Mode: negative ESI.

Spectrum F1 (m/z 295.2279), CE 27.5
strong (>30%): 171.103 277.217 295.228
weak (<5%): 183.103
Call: The ion is C18H31O3-. Likely class: Fatty Acyls. (p = 1.00).
Peak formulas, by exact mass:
295.228 C18H31O3- (precursor)
277.217 C18H29O2- (loss of H2O)
183.103 C10H15O3-
171.103 C9H15O3-

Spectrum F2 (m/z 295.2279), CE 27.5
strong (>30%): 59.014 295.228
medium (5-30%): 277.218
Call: The ion is C18H31O3-. (p = 0.99).
Peak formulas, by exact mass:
295.228 C18H31O3- (precursor)
59.014 C2H3O2-

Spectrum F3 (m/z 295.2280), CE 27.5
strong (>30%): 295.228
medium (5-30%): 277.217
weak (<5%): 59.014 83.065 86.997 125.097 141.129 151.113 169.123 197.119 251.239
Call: The ion is C18H31O3-. Likely class: Fatty Acyls. (p = 1.00).
Peak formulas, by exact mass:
295.228 C18H31O3- (precursor)
277.217 C18H29O2- (loss of H2O)
197.119 C11H17O3- (loss of C7H14)
169.123 C10H17O2-
151.113 C10H15O-
141.129 C9H17O-
125.097 C8H13O-
59.014 C2H3O2-

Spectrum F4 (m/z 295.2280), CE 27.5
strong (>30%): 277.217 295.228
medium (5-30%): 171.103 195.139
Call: The ion is C18H31O3-. Likely class: Fatty Acyls. (p = 1.00).
Peak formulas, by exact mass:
295.228 C18H31O3- (precursor)
277.217 C18H29O2- (loss of H2O)
195.139 C12H19O2-
171.103 C9H15O3-

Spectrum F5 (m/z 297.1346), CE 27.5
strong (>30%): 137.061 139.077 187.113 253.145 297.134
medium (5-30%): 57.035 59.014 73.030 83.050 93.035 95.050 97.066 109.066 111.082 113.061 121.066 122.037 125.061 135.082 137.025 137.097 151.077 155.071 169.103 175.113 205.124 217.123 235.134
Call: C15H21O6-; most likely C15H22O6 as [M-H]-. No structure assigned. (p = 0.97).
Peak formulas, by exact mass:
297.134 C15H21O6- (precursor)
253.145 C14H21O4- (loss of CO2)
235.134 C14H19O3- (loss of CH2O3)
217.123 C14H17O2- (loss of CH4O4)
205.124 C13H17O2- (loss of C2H4O4)
187.113 C13H15O-
175.113 C12H15O-
169.103 C13H13-
155.071 C8H11O3-
151.077 C9H11O2-
139.077 C8H11O2-
137.097 C9H13O-
137.061 C8H9O2-
137.025 C7H5O3-
135.082 C9H11O-
125.061 C7H9O2-
122.037 C7H6O2-•
121.066 C8H9O-
113.061 C6H9O2-
111.082 C7H11O-
109.066 C7H9O-
97.066 C6H9O-
95.050 C6H7O-
93.035 C6H5O-
83.050 C5H7O-
73.030 C3H5O2-
59.014 C2H3O2-
57.035 C3H5O-

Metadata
Study organism: Zea mays
Instrument: Q Exactive
Dataset: Reference metabolome of Zea mays, several tissues, redundant spectra removed
